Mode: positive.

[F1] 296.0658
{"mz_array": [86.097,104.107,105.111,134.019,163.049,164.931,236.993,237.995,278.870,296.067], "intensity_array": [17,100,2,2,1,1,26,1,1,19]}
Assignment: C8H20NO6P, seen as [M+K]+; assigned to Glycero-3-phosphocholine, C[N+](C)(C)CCOP(=O)([O-])OCC(O)CO. Likely class: Glycerophospholipids. (p = 0.95). Observed at 16 s.
Structure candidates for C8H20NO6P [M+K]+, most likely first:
  Glycero-3-phosphocholine, C[N+](C)(C)CCOP(=O)([O-])OCC(O)CO 95%
  something else 5%
Fragment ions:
  86.097: C5H12N+
  104.107: C5H14NO+ choline
  236.993: C5H11KO6P+ (piece *CCOP(=O)([O-])OCC(O)CO)
  296.067: precursor

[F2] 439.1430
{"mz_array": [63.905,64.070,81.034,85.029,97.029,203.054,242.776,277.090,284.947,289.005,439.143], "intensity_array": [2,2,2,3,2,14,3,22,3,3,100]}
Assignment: C15H28NaO13+; most likely C15H28O13 as [M+Na]+. No structure assigned. (p = 0.92). Observed at 18 s.
Fragment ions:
  81.034: C5H5O+
  85.029: C4H5O2+
  97.029: C5H5O2+
  203.054: C6H12NaO6+
  277.090: C9H18NaO8+
  289.005: C6H9O13+
  439.143: precursor

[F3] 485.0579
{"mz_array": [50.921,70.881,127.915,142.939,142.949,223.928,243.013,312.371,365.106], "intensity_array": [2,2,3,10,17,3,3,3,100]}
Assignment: No annotation. Observed at 18 s.

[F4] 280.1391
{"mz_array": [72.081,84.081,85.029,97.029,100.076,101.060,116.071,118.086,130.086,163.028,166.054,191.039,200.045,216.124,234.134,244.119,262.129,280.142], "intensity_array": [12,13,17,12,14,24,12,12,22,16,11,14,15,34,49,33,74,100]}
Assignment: Not annotated. Observed at 19 s.

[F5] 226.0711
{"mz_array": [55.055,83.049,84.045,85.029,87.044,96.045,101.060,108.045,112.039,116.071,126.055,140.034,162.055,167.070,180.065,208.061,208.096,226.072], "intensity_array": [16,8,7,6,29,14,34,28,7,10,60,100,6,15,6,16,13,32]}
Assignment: Composition C10H12NO5+; not identified further. (p = 0.99). Observed at 20 s.
Fragment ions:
  55.055: C4H7+
  83.049: C5H7O+
  84.045: C4H6NO+
  85.029: C4H5O2+
  87.044: C4H7O2+
  96.045: C5H6NO+
  101.060: C5H9O2+
  108.045: C6H6NO+
  112.039: C5H6NO2+
  126.055: C6H8NO2+
  140.034: C6H6NO3+ (C4H6O2 lost)
  162.055: C9H8NO2+ (CH2O2 + H2O lost)
  167.070: C9H11O3+ (CHNO2 lost)
  180.065: C9H10NO3+ (CH2O2 lost)
  208.061: C10H10NO4+ (H2O lost)
  226.072: precursor

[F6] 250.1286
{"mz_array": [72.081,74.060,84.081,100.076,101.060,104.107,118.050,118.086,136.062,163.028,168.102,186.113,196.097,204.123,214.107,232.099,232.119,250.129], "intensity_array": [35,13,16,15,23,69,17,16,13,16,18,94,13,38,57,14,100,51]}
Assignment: C10H20NO6+; most likely C10H19NO6 as [M+H]+. No structure assigned. (p = 0.88). Observed at 20 s.
Structure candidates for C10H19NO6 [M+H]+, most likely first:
  CC(C)C(NCC1(O)OCC(O)C1O)C(=O)O (in silico) 12%
  CC(C)C(NCC(=O)C(O)C(O)CO)C(=O)O 8%
  something else 80%
Fragment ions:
  72.081: C4H10N+
  74.060: C3H8NO+
  84.081: C5H10N+
  100.076: C5H10NO+
  101.060: C5H9O2+
  104.107: C5H14NO+
  118.050: C4H8NO3+
  118.086: C5H12NO2+
  168.102: C9H14NO2+ (CH6O4 lost)
  186.113: C9H16NO3+ (CH2O2 + H2O lost)
  196.097: C10H14NO3+ (3 H2O lost)
  204.123: C9H18NO4+ (CH2O2 lost)
  214.107: C10H16NO4+ (2 H2O lost)
  232.119: C10H18NO5+ (H2O lost)
  250.129: precursor

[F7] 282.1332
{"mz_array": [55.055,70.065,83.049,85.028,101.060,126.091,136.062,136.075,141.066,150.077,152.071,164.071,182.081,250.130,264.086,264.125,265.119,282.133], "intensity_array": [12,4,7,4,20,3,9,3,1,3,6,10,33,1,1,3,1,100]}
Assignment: Ion formula probably C14H20NO5+. Another ion of the same compound would help confirm this. (p = 0.73). Observed at 23 s.
Fragment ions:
  55.055: C4H7+
  70.065: C4H8N+
  83.049: C5H7O+
  85.028: C4H5O2+
  101.060: C5H9O2+
  126.091: C7H12NO+
  136.075: C8H10NO+
  150.077: C5H12NO4+
  152.071: C8H10NO2+
  164.071: C9H10NO2+
  182.081: C9H12NO3+
  282.133: precursor

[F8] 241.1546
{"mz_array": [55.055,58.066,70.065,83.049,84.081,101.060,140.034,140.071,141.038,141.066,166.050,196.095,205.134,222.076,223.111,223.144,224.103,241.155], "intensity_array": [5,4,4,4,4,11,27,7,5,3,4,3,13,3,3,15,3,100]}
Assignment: Composition C12H21N2O3+; not identified further. (p = 0.97). Observed at 24 s.
Fragment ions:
  55.055: C4H7+
  58.066: C3H8N+
  70.065: C4H8N+
  83.049: C5H7O+
  84.081: C5H10N+
  101.060: C5H9O2+
  140.034: C6H6NO3+
  140.071: C7H10NO2+
  141.066: C6H9N2O2+
  205.134: C12H17N2O+ (2 H2O lost)
  223.144: C12H19N2O2+ (H2O lost)
  241.155: precursor

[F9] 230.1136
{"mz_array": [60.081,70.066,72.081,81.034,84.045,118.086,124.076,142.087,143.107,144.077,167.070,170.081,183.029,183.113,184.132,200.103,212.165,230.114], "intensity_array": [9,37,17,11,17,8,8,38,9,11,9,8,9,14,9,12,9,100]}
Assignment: Ion formula probably C9H16N3O4+. (p = 0.85). Observed at 24 s.
Fragment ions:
  60.081: C3H10N+
  70.066: C4H8N+
  72.081: C4H10N+
  81.034: C5H5O+
  84.045: C4H6NO+
  118.086: C5H12NO2+
  124.076: C7H10NO+
  142.087: C7H12NO2+ (C2H4N2O2 lost)
  143.107: C8H15O2+ (CHN3O2 lost)
  144.077: C5H10N3O2+ (C4H6O2 lost)
  170.081: C8H12NO3+ (CH4N2O lost)
  200.103: C8H14N3O3+ (CH2O lost)
  230.114: precursor

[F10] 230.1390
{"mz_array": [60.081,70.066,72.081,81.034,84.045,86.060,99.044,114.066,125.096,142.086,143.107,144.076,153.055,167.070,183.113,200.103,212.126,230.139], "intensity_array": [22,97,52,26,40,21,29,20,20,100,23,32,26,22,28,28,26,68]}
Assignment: Composition C11H20NO4+; not identified further. (p = 0.98). Observed at 25 s.
Fragment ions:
  60.081: C3H10N+
  70.066: C4H8N+
  72.081: C4H10N+
  81.034: C5H5O+
  84.045: C4H6NO+
  86.060: C4H8NO+
  99.044: C5H7O2+
  125.096: C8H13O+
  142.086: C7H12NO2+ (C4H8O2 lost)
  143.107: C8H15O2+ (C3H5NO2 lost)
  153.055: C8H9O3+ (C3H11NO lost)
  167.070: C9H11O3+ (C2H9NO lost)
  230.139: precursor

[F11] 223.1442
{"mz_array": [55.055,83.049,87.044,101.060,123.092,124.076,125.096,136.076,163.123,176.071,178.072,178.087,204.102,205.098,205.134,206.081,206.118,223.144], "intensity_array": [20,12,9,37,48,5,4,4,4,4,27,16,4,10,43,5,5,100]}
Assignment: Composition C12H19N2O2+; not identified further. (p = 0.97). Observed at 26 s.
Fragment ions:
  55.055: C4H7+
  83.049: C5H7O+
  87.044: C4H7O2+
  101.060: C5H9O2+
  123.092: C7H11N2+
  124.076: C7H10NO+ (C5H9NO lost)
  136.076: C8H10NO+ (C4H9NO lost)
  163.123: C10H15N2+ (C2H4O2 lost)
  178.087: C10H12NO2+ (C2H7N lost)
  205.134: C12H17N2O+ (H2O lost)
  206.118: C12H16NO2+ (NH3 lost)
  223.144: precursor

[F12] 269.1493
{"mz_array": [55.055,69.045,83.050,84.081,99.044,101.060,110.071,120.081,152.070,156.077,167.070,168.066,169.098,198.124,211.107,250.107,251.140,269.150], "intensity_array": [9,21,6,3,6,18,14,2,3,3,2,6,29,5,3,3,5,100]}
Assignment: Ion formula probably C13H21N2O4+. Another ion of the same compound would help confirm this. (p = 0.83). Observed at 29 s.
Fragment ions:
  55.055: C4H7+
  69.045: C3H5N2+
  83.050: C5H7O+
  84.081: C5H10N+
  99.044: C5H7O2+
  101.060: C5H9O2+
  120.081: C8H10N+
  152.070: C8H10NO2+
  167.070: C9H11O3+
  168.066: C8H10NO3+
  169.098: C8H13N2O2+
  211.107: C10H15N2O3+ (C3H6O lost)
  251.140: C13H19N2O3+ (H2O lost)
  269.150: precursor

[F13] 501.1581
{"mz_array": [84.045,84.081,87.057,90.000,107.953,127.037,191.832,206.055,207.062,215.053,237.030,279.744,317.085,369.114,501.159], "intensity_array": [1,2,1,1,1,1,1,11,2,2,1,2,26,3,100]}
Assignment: C20H30NaO13+; most likely C20H30O13 as [M+Na]+. No structure assigned. Likely class: Organooxygen compounds. (p = 0.91). Observed at 33 s.
Fragment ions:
  127.037: C4H8NaO3+
  206.055: C9H11NaO4+•
  207.062: C9H12NaO4+
  215.053: C7H12NaO6+
  317.085: C11H18NaO9+
  501.159: precursor

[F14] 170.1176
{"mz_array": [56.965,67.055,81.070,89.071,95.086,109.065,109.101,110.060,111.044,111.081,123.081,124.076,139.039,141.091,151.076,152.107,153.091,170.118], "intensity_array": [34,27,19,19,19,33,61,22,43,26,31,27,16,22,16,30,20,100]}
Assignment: Composition C9H16NO2+; not identified further. (p = 0.96). Observed at 41 s.
Fragment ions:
  67.055: C5H7+
  81.070: C6H9+ (C3H7NO2 lost)
  95.086: C7H11+ (C2H5NO2 lost)
  109.065: C7H9O+ (C2H7NO lost)
  109.101: C8H13+ (CH3NO2 lost)
  110.060: C6H8NO+ (C3H8O lost)
  111.044: C6H7O2+ (C3H9N lost)
  111.081: C7H11O+ (C2H5NO lost)
  123.081: C8H11O+ (CH5NO lost)
  124.076: C7H10NO+ (C2H6O lost)
  141.091: C8H13O2+ (CH3N lost)
  152.107: C9H14NO+ (H2O lost)
  153.091: C9H13O2+ (NH3 lost)
  170.118: precursor

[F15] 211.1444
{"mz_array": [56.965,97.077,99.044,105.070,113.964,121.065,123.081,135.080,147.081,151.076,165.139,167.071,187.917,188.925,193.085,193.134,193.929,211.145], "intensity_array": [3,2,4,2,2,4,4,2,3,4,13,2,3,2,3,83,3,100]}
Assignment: C11H19N2O2+; most likely C11H18N2O2 as [M+H]+. No structure assigned. (p = 0.92). Observed at 96 s.
Structure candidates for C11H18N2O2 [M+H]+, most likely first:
  8-(1H-imidazol-5-yl)octanoic acid, O=C(O)CCCCCCCc1cnc[nH]1 49%
  something else 51%
Fragment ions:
  99.044: C5H7O2+
  121.065: C8H9O+ (C3H10N2O lost)
  123.081: C8H11O+ (C3H8N2O lost)
  151.076: C9H11O2+ (C2H8N2 lost)
  165.139: C10H17N2+ (CH2O2 lost)
  193.134: C11H17N2O+ (H2O lost)
  211.145: precursor

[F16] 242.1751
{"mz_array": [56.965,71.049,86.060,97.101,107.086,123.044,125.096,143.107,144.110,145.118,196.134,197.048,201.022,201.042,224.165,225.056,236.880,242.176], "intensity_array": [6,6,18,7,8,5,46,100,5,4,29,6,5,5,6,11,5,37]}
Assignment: Ion formula probably C13H24NO3+. (p = 0.65). Observed at 105 s.
Fragment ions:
  71.049: C4H7O+
  86.060: C4H8NO+
  97.101: C7H13+
  107.086: C8H11+
  123.044: C7H7O2+
  125.096: C8H13O+
  143.107: C8H15O2+ (C5H9NO lost)
  196.134: C11H18NO2+ (C2H6O lost)
  224.165: C13H22NO2+ (H2O lost)
  242.176: precursor

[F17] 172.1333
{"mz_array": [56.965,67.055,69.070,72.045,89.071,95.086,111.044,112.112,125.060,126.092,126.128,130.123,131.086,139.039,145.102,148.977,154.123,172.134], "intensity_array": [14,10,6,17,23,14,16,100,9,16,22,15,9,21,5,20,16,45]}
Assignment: Composition C9H18NO2+; not identified further. (p = 0.97). Observed at 109 s.
Fragment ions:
  67.055: C5H7+
  69.070: C5H9+
  72.045: C3H6NO+
  95.086: C7H11+ (C2H7NO2 lost)
  112.112: C7H14N+ (C2H4O2 lost)
  126.092: C7H12NO+ (C2H6O lost)
  126.128: C8H16N+ (CH2O2 lost)
  130.123: C7H16NO+ (C2H2O lost)
  154.123: C9H16NO+ (H2O lost)
  172.134: precursor

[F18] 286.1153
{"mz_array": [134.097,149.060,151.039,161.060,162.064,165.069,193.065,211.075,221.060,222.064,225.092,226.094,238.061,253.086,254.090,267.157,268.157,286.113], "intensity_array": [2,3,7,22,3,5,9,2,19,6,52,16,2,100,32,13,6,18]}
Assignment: Not annotated. Observed at 112 s.

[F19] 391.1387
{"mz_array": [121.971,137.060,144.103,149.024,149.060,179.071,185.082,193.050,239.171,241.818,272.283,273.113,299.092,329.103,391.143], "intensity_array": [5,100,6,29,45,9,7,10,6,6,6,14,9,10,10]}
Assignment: Ion formula probably C20H23O8+. (p = 0.83). Observed at 117 s.
Fragment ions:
  137.060: C8H9O2+
  149.024: C8H5O3+
  149.060: C9H9O2+
  179.071: C10H11O3+
  193.050: C10H9O4+
  273.113: C16H17O4+
  299.092: C17H15O5+ (C3H8O3 lost)
  329.103: C18H17O6+ (C2H6O2 lost)
  391.143: precursor

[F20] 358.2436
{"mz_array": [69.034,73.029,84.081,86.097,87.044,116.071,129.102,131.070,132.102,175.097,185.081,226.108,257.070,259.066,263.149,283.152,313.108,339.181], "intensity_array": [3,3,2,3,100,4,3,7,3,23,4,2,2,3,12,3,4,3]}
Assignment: No annotation. Observed at 123 s.

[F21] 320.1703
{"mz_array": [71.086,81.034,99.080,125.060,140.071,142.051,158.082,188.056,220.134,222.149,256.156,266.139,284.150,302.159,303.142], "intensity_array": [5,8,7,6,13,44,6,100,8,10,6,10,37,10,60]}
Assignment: C14H26NO7+; most likely C14H25NO7 as [M+H]+. No structure assigned. (p = 0.95). Observed at 125 s.
Fragment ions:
  71.086: C5H11+
  81.034: C5H5O+
  99.080: C6H11O+
  125.060: C7H9O2+
  140.071: C7H10NO2+
  142.051: C6H8NO3+
  158.082: C7H12NO3+
  188.056: C7H10NO5+
  220.134: C13H18NO2+
  222.149: C13H20NO2+ (CH6O5 lost)
  266.139: C14H20NO4+ (3 H2O lost)
  284.150: C14H22NO5+ (2 H2O lost)
  302.159: C14H24NO6+ (H2O lost)

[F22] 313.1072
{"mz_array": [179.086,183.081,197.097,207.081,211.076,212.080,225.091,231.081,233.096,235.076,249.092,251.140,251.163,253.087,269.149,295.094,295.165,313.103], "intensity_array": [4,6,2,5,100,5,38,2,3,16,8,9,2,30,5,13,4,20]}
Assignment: Composition C18H17O5+; not identified further. (p = 1.00). Observed at 125 s.
Fragment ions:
  183.081: C13H11O+
  207.081: C15H11O+
  211.076: C14H11O2+
  225.091: C15H13O2+ (C3H4O3 lost)
  235.076: C16H11O2+ (C2H6O3 lost)
  249.092: C17H13O2+ (CH2O2 + H2O lost)
  253.087: C16H13O3+ (C2H4O2 lost)

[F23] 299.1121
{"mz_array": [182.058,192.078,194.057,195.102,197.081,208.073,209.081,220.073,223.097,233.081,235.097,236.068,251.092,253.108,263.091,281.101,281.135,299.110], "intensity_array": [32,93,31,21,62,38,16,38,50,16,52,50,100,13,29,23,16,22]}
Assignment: Composition C14H19O7+; not identified further. (p = 0.99). Observed at 130 s.
Fragment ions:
  182.058: C9H10O4+•
  192.078: C11H12O3+•
  194.057: C10H10O4+•
  195.102: C11H15O3+
  197.081: C10H13O4+
  208.073: C11H12O4+•
  209.081: C11H13O4+ (C3H6O3 lost)
  220.073: C12H12O4+•
  223.097: C12H15O4+ (C2H4O3 lost)
  233.081: C13H13O4+ (CH6O3 lost)
  235.097: C13H15O4+ (CH2O2 + H2O lost)
  236.068: C12H12O5+•
  251.092: C13H15O5+ (CH4O2 lost)
  253.108: C13H17O5+ (CH2O2 lost)
  263.091: C14H15O5+ (2 H2O lost)
  281.101: C14H17O6+ (H2O lost)
  299.110: precursor

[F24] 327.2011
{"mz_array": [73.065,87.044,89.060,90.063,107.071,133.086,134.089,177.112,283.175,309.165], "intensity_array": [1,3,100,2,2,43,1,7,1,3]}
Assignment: Composition C14H31O8+; not identified further. (p = 1.00). Observed at 132 s.
Fragment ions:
  89.060: C4H9O2+
  133.086: C6H13O3+
  177.112: C8H17O4+

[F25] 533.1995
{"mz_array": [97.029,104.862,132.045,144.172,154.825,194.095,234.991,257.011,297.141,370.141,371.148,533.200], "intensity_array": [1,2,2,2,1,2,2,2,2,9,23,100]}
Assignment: C25H34NaO11+; most likely C25H34O11 as [M+Na]+. No structure assigned. (p = 0.95). Observed at 133 s.
Fragment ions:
  97.029: C5H5O2+
  257.011: C4H10NaO11+
  371.148: C19H24NaO6+
  533.200: precursor

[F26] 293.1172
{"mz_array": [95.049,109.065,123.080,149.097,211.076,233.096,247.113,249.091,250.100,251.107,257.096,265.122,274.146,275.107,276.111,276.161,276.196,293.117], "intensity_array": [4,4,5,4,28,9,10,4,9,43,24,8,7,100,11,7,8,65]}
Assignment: Composition C19H17O3+; not identified further. (p = 1.00). Observed at 136 s.
Fragment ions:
  95.049: C6H7O+
  109.065: C7H9O+
  123.080: C8H11O+
  211.076: C14H11O2+ (C5H6O lost)
  233.096: C17H13O+ (C2H4O2 lost)
  247.113: C18H15O+ (CH2O2 lost)
  249.091: C17H13O2+ (C2H4O lost)
  251.107: C17H15O2+ (C2H2O lost)
  257.096: C19H13O+ (2 H2O lost)
  265.122: C18H17O2+ (CO lost)
  275.107: C19H15O2+ (H2O lost)
  293.117: precursor

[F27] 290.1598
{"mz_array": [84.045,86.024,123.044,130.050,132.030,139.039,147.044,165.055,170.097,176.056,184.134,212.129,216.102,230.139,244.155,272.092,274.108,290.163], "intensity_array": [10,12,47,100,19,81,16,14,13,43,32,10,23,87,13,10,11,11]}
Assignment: C13H24NO6+; most likely C13H23NO6 as [M+H]+. No structure assigned. (p = 0.94). Observed at 138 s.
Fragment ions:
  84.045: C4H6NO+
  86.024: C3H4NO2+
  123.044: C7H7O2+
  130.050: C5H8NO3+
  132.030: C4H6NO4+
  139.039: C7H7O3+
  147.044: C9H7O2+
  170.097: C12H12N+
  176.056: C6H10NO5+
  184.134: C10H18NO2+
  212.129: C11H18NO3+ (C2H6O3 lost)
  230.139: C11H20NO4+ (C2H4O2 lost)
  244.155: C12H22NO4+ (CH2O2 lost)
  290.163: precursor

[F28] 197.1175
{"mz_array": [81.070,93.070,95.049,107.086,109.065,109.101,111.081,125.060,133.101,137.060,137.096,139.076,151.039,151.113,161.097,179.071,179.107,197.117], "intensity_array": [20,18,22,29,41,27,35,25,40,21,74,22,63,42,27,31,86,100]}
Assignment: Composition C11H17O3+; not identified further. (p = 0.99). Observed at 144 s.
Fragment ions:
  81.070: C6H9+
  93.070: C7H9+
  95.049: C6H7O+
  107.086: C8H11+ (C3H6O3 lost)
  109.065: C7H9O+ (C4H8O2 lost)
  109.101: C8H13+ (C3H4O3 lost)
  111.081: C7H11O+ (C4H6O2 lost)
  125.060: C7H9O2+ (C4H8O lost)
  133.101: C10H13+ (CH2O2 + H2O lost)
  137.060: C8H9O2+ (C3H8O lost)
  137.096: C9H13O+ (C2H4O2 lost)
  139.076: C8H11O2+ (C3H6O lost)
  151.113: C10H15O+ (CH2O2 lost)
  161.097: C11H13O+ (2 H2O lost)
  179.107: C11H15O2+ (H2O lost)
  197.117: precursor

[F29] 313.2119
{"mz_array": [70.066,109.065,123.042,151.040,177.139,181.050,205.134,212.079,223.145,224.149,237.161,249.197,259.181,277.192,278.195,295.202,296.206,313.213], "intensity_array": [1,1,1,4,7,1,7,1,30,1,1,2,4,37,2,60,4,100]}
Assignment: Ion formula probably C16H29N2O4+. Another ion of the same compound would help confirm this. (p = 0.57). Observed at 147 s.
Fragment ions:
  151.040: C8H7O3+
  177.139: C11H17N2+
  223.145: C12H19N2O2+ (C4H10O2 lost)
  259.181: C16H23N2O+ (3 H2O lost)
  277.192: C16H25N2O2+ (2 H2O lost)
  295.202: C16H27N2O3+ (H2O lost)
  313.213: precursor

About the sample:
Species: Homo sapiens
MS platform: Q Exactive
Study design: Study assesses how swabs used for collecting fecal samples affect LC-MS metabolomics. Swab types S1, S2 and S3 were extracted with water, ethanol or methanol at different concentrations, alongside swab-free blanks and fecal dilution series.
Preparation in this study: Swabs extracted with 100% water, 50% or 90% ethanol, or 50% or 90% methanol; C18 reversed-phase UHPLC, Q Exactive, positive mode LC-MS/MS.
Run details: extract: 100% water; method: C18 RP-UHPLC Q Exactive positive; material: feces; swab type: S3
Data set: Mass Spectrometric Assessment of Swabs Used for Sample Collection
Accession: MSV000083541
